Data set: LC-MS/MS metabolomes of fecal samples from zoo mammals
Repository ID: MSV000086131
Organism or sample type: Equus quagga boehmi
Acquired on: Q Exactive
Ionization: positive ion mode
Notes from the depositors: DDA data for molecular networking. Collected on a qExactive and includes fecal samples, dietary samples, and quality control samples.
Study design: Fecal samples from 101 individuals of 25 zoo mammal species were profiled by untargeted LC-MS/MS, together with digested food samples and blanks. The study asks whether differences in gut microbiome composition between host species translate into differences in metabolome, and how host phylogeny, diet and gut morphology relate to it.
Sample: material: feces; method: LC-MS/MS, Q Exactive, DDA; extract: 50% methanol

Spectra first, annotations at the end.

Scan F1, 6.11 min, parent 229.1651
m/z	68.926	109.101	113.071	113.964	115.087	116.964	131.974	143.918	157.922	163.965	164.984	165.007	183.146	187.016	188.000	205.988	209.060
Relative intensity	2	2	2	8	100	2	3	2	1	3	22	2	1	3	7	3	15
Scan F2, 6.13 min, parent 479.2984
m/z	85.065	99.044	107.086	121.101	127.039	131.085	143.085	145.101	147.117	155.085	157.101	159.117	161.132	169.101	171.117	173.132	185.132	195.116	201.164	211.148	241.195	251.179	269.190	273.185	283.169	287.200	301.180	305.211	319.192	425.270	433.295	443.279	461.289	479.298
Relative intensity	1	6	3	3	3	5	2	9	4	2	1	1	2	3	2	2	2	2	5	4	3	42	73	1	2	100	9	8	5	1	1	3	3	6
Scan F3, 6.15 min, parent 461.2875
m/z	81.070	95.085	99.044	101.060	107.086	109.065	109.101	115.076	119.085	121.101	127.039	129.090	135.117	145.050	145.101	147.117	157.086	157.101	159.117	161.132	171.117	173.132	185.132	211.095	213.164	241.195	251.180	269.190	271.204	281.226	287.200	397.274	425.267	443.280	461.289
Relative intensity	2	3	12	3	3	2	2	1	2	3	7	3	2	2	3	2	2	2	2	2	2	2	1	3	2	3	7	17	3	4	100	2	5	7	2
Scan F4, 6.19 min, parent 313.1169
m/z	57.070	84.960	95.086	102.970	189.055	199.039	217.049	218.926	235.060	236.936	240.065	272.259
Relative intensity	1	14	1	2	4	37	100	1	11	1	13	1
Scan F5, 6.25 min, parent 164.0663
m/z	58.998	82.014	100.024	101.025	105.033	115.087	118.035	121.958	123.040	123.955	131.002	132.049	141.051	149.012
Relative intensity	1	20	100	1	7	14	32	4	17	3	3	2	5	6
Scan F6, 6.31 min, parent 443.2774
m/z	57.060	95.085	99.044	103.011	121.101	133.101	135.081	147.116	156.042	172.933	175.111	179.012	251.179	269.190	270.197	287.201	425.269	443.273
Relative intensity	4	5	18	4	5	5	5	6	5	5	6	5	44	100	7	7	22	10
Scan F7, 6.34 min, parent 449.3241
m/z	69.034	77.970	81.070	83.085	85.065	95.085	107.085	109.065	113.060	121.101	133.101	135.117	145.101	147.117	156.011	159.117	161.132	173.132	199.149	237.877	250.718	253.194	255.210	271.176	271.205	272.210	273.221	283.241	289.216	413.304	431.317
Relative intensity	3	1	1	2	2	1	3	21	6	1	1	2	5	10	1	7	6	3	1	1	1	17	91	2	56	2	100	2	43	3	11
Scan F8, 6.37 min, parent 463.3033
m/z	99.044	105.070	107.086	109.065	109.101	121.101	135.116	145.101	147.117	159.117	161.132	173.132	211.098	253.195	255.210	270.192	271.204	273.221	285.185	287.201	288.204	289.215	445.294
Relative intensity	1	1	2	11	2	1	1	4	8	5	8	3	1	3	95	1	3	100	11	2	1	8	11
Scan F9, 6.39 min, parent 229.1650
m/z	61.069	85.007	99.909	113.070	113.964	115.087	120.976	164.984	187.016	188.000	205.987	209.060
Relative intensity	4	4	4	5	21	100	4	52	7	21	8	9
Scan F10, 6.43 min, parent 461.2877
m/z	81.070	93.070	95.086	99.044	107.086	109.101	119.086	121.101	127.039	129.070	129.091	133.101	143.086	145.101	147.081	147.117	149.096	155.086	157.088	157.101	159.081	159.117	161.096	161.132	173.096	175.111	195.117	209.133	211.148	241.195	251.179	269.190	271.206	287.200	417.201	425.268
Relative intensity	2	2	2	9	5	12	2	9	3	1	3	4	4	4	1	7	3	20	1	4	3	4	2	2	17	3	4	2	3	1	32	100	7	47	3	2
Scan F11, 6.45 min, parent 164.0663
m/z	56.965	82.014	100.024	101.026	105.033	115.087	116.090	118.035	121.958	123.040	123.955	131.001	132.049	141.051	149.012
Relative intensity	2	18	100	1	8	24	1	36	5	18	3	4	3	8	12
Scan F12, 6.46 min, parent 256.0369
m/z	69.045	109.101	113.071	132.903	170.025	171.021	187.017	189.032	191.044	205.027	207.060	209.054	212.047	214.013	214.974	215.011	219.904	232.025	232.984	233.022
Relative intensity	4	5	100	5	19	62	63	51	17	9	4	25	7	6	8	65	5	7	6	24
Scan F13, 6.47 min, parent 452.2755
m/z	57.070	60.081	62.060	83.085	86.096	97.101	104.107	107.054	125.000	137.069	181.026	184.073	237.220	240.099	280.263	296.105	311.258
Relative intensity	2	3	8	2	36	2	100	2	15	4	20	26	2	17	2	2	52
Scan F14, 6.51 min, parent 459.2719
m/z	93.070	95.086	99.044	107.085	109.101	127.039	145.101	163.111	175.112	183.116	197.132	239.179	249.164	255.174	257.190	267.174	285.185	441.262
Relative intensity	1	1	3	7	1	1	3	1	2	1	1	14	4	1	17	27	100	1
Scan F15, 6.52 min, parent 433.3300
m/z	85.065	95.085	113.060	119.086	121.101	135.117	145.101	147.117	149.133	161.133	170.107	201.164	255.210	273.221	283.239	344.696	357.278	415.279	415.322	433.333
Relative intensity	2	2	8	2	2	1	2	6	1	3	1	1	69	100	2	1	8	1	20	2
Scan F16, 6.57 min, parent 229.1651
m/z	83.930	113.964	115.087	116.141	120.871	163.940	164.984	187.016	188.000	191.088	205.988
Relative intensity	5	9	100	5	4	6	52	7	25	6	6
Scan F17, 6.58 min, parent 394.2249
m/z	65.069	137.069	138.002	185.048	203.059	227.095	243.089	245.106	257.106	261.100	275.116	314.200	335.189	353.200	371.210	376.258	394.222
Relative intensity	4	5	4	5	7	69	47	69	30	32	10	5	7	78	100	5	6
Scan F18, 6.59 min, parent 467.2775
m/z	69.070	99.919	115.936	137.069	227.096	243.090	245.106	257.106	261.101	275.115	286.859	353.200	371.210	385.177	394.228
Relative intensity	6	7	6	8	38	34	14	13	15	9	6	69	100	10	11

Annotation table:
F1 (229.1651): Composition C10H21N4O2+; not identified further.
Annotated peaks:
  m/z 115.087 C5H11N2O+ (loss of C5H10N2O)
F2 (479.2984): Ion C27H43O7+, likely [M+H]+ of C27H42O7; structure open.
Annotated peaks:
  m/z 99.044 C5H7O2+
  m/z 131.085 C10H11+
  m/z 145.101 C11H13+
  m/z 201.164 C15H21+
  m/z 251.179 C19H23+
  m/z 269.190 C19H25O+
  m/z 287.200 C19H27O2+ (loss of C8H16O5)
  m/z 301.180 C19H25O3+ (loss of C8H18O4)
  m/z 305.211 C19H29O3+ (loss of C8H14O4)
  m/z 479.298 precursor
F3 (461.2875): Composition C27H41O6+; not identified further.
Annotated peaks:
  m/z 99.044 C5H7O2+
  m/z 127.039 C6H7O3+
  m/z 251.180 C19H23+
  m/z 269.190 C19H25O+ (loss of C8H16O5)
  m/z 287.200 C19H27O2+ (loss of C8H14O4)
  m/z 425.267 C27H37O4+ (loss of 2 H2O)
  m/z 443.280 C27H39O5+ (loss of H2O)
  m/z 461.289 precursor
F4 (313.1169): C17H17N2O4+ fits the precursor and fragments; [M+H]+ of C17H16N2O4. Structure not assigned.
Annotated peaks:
  m/z 199.039 C12H7O3+ (loss of C5H10N2O)
  m/z 217.049 C12H9O4+ (loss of C5H8N2)
  m/z 240.065 C14H10NO3+ (loss of C3H7NO)
F5 (164.0663): No confident match or formula.
F6 (443.2774): Best ion formula, uncertain: C27H39O5+. Estimated probability 0.75.
Annotated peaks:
  m/z 95.085 C7H11+
  m/z 99.044 C5H7O2+
  m/z 121.101 C9H13+
  m/z 133.101 C10H13+
  m/z 135.081 C9H11O+
  m/z 147.116 C11H15+
  m/z 175.111 C12H15O+
  m/z 251.179 C19H23+ (loss of C8H16O5)
  m/z 269.190 C19H25O+ (loss of C8H14O4)
  m/z 287.201 C19H27O2+ (loss of C8H12O3)
  m/z 425.269 C27H37O4+ (loss of H2O)
F7 (449.3241): Composition C27H45O5+; not identified further.
Annotated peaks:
  m/z 109.065 C7H9O+
  m/z 113.060 C6H9O2+
  m/z 145.101 C11H13+
  m/z 147.117 C11H15+
  m/z 159.117 C12H15+
  m/z 161.132 C12H17+
  m/z 255.210 C19H27+ (loss of C8H18O5)
  m/z 271.205 C19H27O+ (loss of C8H18O4)
  m/z 273.221 C19H29O+ (loss of C8H16O4)
  m/z 289.216 C19H29O2+ (loss of C8H16O3)
  m/z 431.317 C27H43O4+ (loss of H2O)
F8 (463.3033): Composition C27H43O6+; not identified further. Estimated probability 0.97.
Annotated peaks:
  m/z 109.065 C7H9O+
  m/z 147.117 C11H15+
  m/z 159.117 C12H15+
  m/z 161.132 C12H17+
  m/z 255.210 C19H27+
  m/z 273.221 C19H29O+ (loss of C8H14O5)
  m/z 285.185 C19H25O2+ (loss of C8H18O4)
  m/z 445.294 C27H41O5+ (loss of H2O)
F9 (229.1650): Composition C10H21N4O2+; not identified further.
Annotated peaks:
  m/z 113.070 C5H9N2O+ (loss of C5H12N2O)
  m/z 115.087 C5H11N2O+ (loss of C5H10N2O)
F10 (461.2877): Composition C27H41O6+; not identified further. Estimated probability 0.96.
Annotated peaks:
  m/z 99.044 C5H7O2+
  m/z 107.086 C8H11+
  m/z 109.101 C8H13+
  m/z 121.101 C9H13+
  m/z 143.086 C11H11+
  m/z 145.101 C11H13+
  m/z 147.117 C11H15+
  m/z 155.086 C12H11+
  m/z 157.101 C12H13+
  m/z 173.096 C12H13O+
  m/z 195.117 C15H15+
  m/z 251.179 C19H23+
  m/z 269.190 C19H25O+ (loss of C8H16O5)
  m/z 271.206 C19H27O+ (loss of C8H14O5)
  m/z 287.200 C19H27O2+ (loss of C8H14O4)
F11 (164.0663): Unassigned.
F12 (256.0369): No confident match or formula.
F13 (452.2755): Composition C21H43NO7P+; not identified further. Estimated probability 0.99.
Annotated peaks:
  m/z 62.060 C2H8NO+
  m/z 86.096 C5H12N+
  m/z 104.107 C5H14NO+
  m/z 125.000 C2H6O4P+
  m/z 181.026 C5H10O5P+
  m/z 184.073 C5H15NO4P+
  m/z 240.099 C8H19NO5P+
  m/z 311.258 C19H35O3+ (loss of C2H8NO4P)
F14 (459.2719): Composition C27H39O6+; not identified further.
Annotated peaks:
  m/z 107.085 C8H11+
  m/z 239.179 C18H23+
  m/z 249.164 C19H21+
  m/z 257.190 C18H25O+
  m/z 267.174 C19H23O+ (loss of C8H16O5)
  m/z 285.185 C19H25O2+ (loss of C8H14O4)
F15 (433.3300): Composition C27H45O4+; not identified further.
Annotated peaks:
  m/z 113.060 C6H9O2+
  m/z 147.117 C11H15+
  m/z 255.210 C19H27+ (loss of C8H18O4)
  m/z 273.221 C19H29O+ (loss of C8H16O3)
  m/z 357.278 C24H37O2+ (loss of C3H8O2)
  m/z 415.322 C27H43O3+ (loss of H2O)
  m/z 433.333 precursor
F16 (229.1651): Composition C10H21N4O2+; not identified further. Estimated probability 0.99.
Annotated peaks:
  m/z 115.087 C5H11N2O+ (loss of C5H10N2O)
F17 (394.2249): Unknown.
F18 (467.2775): Unassigned.
